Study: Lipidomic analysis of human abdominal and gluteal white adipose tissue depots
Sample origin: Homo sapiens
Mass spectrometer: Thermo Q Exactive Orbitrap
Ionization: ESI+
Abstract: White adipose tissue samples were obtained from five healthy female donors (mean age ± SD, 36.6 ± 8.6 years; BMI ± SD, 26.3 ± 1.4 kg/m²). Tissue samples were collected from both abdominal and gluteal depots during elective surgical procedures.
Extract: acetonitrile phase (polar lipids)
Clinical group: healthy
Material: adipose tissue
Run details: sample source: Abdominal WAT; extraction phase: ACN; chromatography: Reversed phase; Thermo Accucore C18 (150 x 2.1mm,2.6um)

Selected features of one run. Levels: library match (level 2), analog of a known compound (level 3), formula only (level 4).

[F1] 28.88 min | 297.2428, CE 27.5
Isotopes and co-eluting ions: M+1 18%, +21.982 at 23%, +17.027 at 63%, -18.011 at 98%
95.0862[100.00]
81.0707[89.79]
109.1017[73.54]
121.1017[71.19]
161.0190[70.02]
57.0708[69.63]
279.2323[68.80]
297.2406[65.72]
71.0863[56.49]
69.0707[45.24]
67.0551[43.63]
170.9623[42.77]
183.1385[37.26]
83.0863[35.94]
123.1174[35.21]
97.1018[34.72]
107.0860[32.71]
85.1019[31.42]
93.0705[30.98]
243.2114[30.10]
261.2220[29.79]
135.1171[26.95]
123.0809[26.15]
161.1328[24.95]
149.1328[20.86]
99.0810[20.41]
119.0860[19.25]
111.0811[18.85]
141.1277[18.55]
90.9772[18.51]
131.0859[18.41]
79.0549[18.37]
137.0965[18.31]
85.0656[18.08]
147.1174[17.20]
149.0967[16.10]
Unassigned.

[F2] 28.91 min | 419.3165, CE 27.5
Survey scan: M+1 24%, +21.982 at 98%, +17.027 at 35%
71.0863[100.00] "C5H11+"
107.0497[87.60] "C7H7O+"
57.0708[54.05] "C4H9+"
85.1018[50.68] "C6H13+"
149.0237[50.15] "C8H5O3+"
202.1159[36.04]
201.1126[34.99] "C10H17O4+"
129.0550[23.17] "C6H9O3+"
147.0655[16.24] "C6H11O4+"
209.0813[13.44] "C11H13O4+"
191.0705[11.21] "C11H11O3+"
183.1021[10.90] "C10H15O3+"
80.9486[10.71]
184.1053[8.34]
402.2217[7.63]
111.0445[7.28] "C6H7O2+"
96.9628[7.05]
82.9455[6.96]
171.1017[6.78] "C9H15O3+"
149.0603[6.32] "C9H9O2+"
130.0584[6.13]
101.0602[5.96] "C5H9O2+"
167.0341[5.56] "C8H7O4+"
121.0651[4.91] "C8H9O+"
256.1632[4.63]
62.9825[4.62]
96.9661[4.04]
C26H43O4+; most likely C26H42O4 as [M+H]+. No structure assigned. Estimated probability 0.96.
Possible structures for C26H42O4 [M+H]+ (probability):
  Diisononyl phthalate, CC(C)CCCCCCOC(=O)c1ccccc1C(=O)OCCCCCCC(C)C, p=0.21
  Bis(3,5,5-trimethylhexyl) phthalate, CC(CCOC(=O)c1ccccc1C(=O)OCCC(C)CC(C)(C)C)CC(C)(C)C, p=0.07
  Dinonyl phthalate, CCCCCCCCCOC(=O)c1ccccc1C(=O)OCCCCCCCCC, p=0.05
  bis(4,6-dimethylheptyl) benzene-1,2-dicarboxylate, CC(C)CC(C)CCCOC(=O)c1ccccc1C(=O)OCCCC(C)CC(C)C, p=0.03
  other, p=0.64

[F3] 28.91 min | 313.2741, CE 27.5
91.0549[100.00] "C7H7+"
149.0237[31.54]
57.0708[10.83] "C4H9+"
313.2741[9.39] "precursor"
209.0813[8.47]
71.0864[6.65] "C5H11+"
95.0862[6.60] "C7H11+"
59.0500[5.43] "C3H7O+"
85.1019[5.15] "C6H13+"
191.0707[4.83]
81.0706[4.22] "C6H9+"
83.0863[4.04] "C6H11+"
Ion formula C19H37O3+; adduct and structure open. Possibly formed in the source. Estimated probability 1.00.

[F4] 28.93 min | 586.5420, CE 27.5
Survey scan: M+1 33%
313.2742[100.00] "C19H37O3+"
120.9878[42.50]
96.9633[26.34]
71.0863[24.40] "C5H11+"
81.0706[23.61] "C6H9+"
551.5040[22.20]
95.0862[21.30] "C7H11+"
85.1019[20.73] "C6H13+"
256.9628[20.54]
57.0707[17.46] "C4H9+"
133.0864[17.33]
216.9237[17.02]
109.1017[16.78] "C8H13+"
83.0863[13.87] "C6H11+"
89.0605[13.59]
80.9486[13.20]
206.8946[8.92]
264.9300[8.87]
226.9525[8.84]
246.9330[8.61]
580.5307[7.68]
123.1172[6.98] "C9H15+"
128.9540[6.68]
308.2162[6.62]
520.8575[6.62]
390.7168[6.51]
315.1918[6.48]
359.6786[6.25]
90.9773[6.02]
140.9480[6.00]
121.1016[5.74] "C9H13+"
84.9626[5.58]
57.9114[5.54]
Lipid: DG 16:0_16:0 (C35H68O5, [M+NH4]+). The spectrum gives chain length, not branching or attachment site.

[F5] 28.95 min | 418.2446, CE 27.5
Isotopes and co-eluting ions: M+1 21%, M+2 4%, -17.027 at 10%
201.1126[100.00] "C10H17O4+"
129.0550[40.50] "C6H9O3+"
183.1021[30.57] "C10H15O3+"
147.0655[28.61] "C6H11O4+"
111.0446[13.11] "C6H7O2+"
171.1019[10.16] "C9H15O3+"
401.2177[8.89] "C20H33O8+ (NH3 lost)"
255.1598[6.94] "C14H23O4+ (C6H13NO4 lost)"
101.0603[6.52] "C5H9O2+"
80.9485[6.07]
329.1605[5.22] "C16H25O7+ (C4H11NO lost)"
189.1127[4.34] "C9H17O4+"
Ion formula C20H36NO8+; adduct and structure open. Estimated probability 1.00.

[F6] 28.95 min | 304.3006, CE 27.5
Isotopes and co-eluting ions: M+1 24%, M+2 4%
304.3004[100.00] "precursor"
91.0549[29.52] "C7H7+"
212.2377[23.73] "C14H30N+ (C7H8 lost)"
182.1180[12.63]
58.0660[8.93] "C3H8N+"
111.1173[3.17] "C8H15+ (C13H23N lost)"
65.9961[2.68]
82.9456[2.03]
[M]+ of C21H38N: Benzododecinium, CCCCCCCCCCCC[N+](C)(C)Cc1ccccc1, or an isomer much like it. Likely class: Benzene and substituted derivatives. Estimated probability 0.99.
Possible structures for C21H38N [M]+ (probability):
  Benzododecinium, CCCCCCCCCCCC[N+](C)(C)Cc1ccccc1, p=0.99
  other, p=0.01

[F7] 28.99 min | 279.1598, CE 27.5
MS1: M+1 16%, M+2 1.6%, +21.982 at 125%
149.0237[100.00] "C8H5O3+ (C8H18O lost)"
209.0812[25.98] "C11H13O4+ (C5H10 lost)"
57.0708[21.83] "C4H9+"
191.0707[16.82] "C11H11O3+ (C5H12O lost)"
167.0342[6.93] "C8H7O4+ (C8H16 lost)"
81.0706[4.28] "C6H9+ (C10H14O4 lost)"
71.0864[4.11] "C5H11+"
C16H23O4+; most likely C16H22O4 as [M+H]+. No structure assigned. Likely class: Benzene and substituted derivatives. Estimated probability 0.97.
Possible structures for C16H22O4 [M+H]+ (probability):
  2-O-pentan-2-yl 1-O-propyl benzene-1,2-dicarboxylate, CCCOC(=O)c1ccccc1C(=O)OC(C)CCC, p=0.06
  Dibutyl phthalate, CCCCOC(=O)c1ccccc1C(=O)OCCCC, p=0.04
  Diisobutyl phthalate, CC(C)COC(=O)c1ccccc1C(=O)OCC(C)C, p=0.03
  other, p=0.87

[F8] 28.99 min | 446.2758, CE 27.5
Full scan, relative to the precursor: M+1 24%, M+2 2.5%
129.0550[100.00] "C6H9O3+"
147.0655[80.08] "C6H11O4+"
211.1332[65.77] "C12H19O3+"
229.1439[62.01] "C12H21O4+"
201.1125[54.39] "C10H17O4+"
83.0863[45.78] "C6H11+"
111.0446[38.84] "C6H7O2+"
183.1020[29.25] "C10H15O3+"
171.1018[22.08] "C9H15O3+"
283.1911[19.57] "C16H27O4+ (C6H13NO4 lost)"
101.0603[19.30] "C5H9O2+"
55.0551[15.64] "C4H7+"
271.1905[15.27]
429.2495[14.87] "C22H37O8+ (NH3 lost)"
71.0500[13.68] "C4H7O+"
141.0914[11.79] "C8H13O2+"
339.1808[10.69]
289.2015[10.18] "C15H29O5+ (C7H11NO3 lost)"
189.1125[9.18] "C9H17O4+"
357.1915[8.09] "C18H29O7+ (C4H11NO lost)"
193.1229[6.63] "C12H17O2+"
96.9642[6.19]
66.0991[5.85]
231.1596[5.19] "C12H23O4+"
101.0967[4.75] "C6H13O+"
95.0861[4.20] "C7H11+"
C22H40NO8+; most likely C22H36O8 as [M+NH4]+. No structure assigned. Estimated probability 0.92.
Possible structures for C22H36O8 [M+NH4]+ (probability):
  O=C1CCCCC(=O)OCCCCOC(=O)CCCCC(=O)OCCCCCCO1 (in silico), p=0.09
  CC1(C)COC(=O)CCCCC(=O)OCC(C)(C)COC(=O)CCCCC(=O)OC1, p=0.04
  O=C1CCCCCCC(=O)OCCCCOC(=O)CCCCC(=O)OCCCCO1 (in silico), p=0.03
  other, p=0.84

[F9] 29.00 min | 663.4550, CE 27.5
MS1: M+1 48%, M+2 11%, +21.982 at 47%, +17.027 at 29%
495.2669[100.00] "C30H40O4P+ (C12H24 lost)"
551.3295[36.89] "C34H48O4P+ (C8H16 lost)"
439.2042[32.15] "C26H32O4P+"
555.3248[13.70]
611.3867[6.56]
607.3923[5.87] "C38H56O4P+ (C4H8 lost)"
383.1415[5.11] "C22H24O4P+"
55.0297[4.27]
C42H63O4P, seen as [M+H]+. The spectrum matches Tris(2,4-di-tert-butylphenyl)phosphate, CC(C)(C)c1ccc(OP(=O)(Oc2ccc(C(C)(C)C)cc2C(C)(C)C)Oc2ccc(C(C)(C)C)cc2C(C)(C)C)c(C(C)(C)C)c1 (MSI level 2). Regioisomers cannot be ruled out by MS2. Compound class: Organic acids and derivatives > Organic phosphoric acids and derivatives.

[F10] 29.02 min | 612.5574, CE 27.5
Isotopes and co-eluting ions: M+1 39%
313.2743[100.00] "C19H37O3+"
577.5194[83.84]
339.2900[73.93] "C21H39O3+"
95.0862[42.09] "C7H11+"
81.0706[39.26] "C6H9+"
71.0864[29.03] "C5H11+"
57.0708[28.71] "C4H9+"
91.0580[27.51]
83.0863[26.61] "C6H11+"
109.1016[26.25] "C8H13+"
69.0708[25.76] "C5H9+"
357.0688[24.73]
97.1018[24.51] "C7H13+"
355.0713[21.14]
239.0954[19.96]
123.1173[19.21] "C9H15+"
67.0551[18.38] "C5H7+"
121.1016[16.74] "C9H13+"
85.1019[16.42] "C6H13+"
158.9644[15.76]
299.0623[15.19]
285.0105[13.21]
135.1174[11.62] "C10H15+"
90.9774[11.39]
96.9653[11.10]
265.2525[10.37]
239.2376[8.69] "C16H31O+"
356.0714[7.67]
287.0083[7.57]
417.1256[7.56]
226.9519[7.21]
240.0962[7.16]
345.0674[7.13]
111.1172[6.96] "C8H15+"
301.0589[6.92]
167.0555[6.86]
Lipid: DG 16:0_18:1 (C37H70O5, [M+NH4]+). Chain lengths come from the fragments; sn-positions and double-bond positions are open.

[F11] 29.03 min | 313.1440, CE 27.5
91.0549[100.00] "C7H7+"
149.0237[28.03] "C8H5O3+ (C11H16O lost)"
57.0708[8.57] "C4H9+"
209.0812[7.73] "C11H13O4+ (C8H8 lost)"
71.0863[7.71] "C5H11+"
95.0862[6.48] "C7H11+"
85.1019[5.25] "C6H13+"
191.0706[4.24] "C11H11O3+ (C8H10O lost)"
[M+H]+ of C19H20O4: Benzyl butyl phthalate, CCCCOC(=O)c1ccccc1C(=O)OCc1ccccc1, or an isomer much like it. Likely class: Benzene and substituted derivatives. Estimated probability 0.90.
Possible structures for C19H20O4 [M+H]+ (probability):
  Benzyl butyl phthalate, CCCCOC(=O)c1ccccc1C(=O)OCc1ccccc1, p=0.90
  other, p=0.10

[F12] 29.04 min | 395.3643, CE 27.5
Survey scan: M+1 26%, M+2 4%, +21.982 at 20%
395.3641[100.00] "precursor"
377.3534[59.23] "C24H45N2O+ (H2O lost)"
197.2017[42.07] "C12H25N2+ (C12H22O2 lost)"
96.9639[4.82]
89.0605[3.59]
180.1752[2.99] "C12H22N+"
Best ion formula, uncertain: C24H47N2O2+. Estimated probability 0.78.
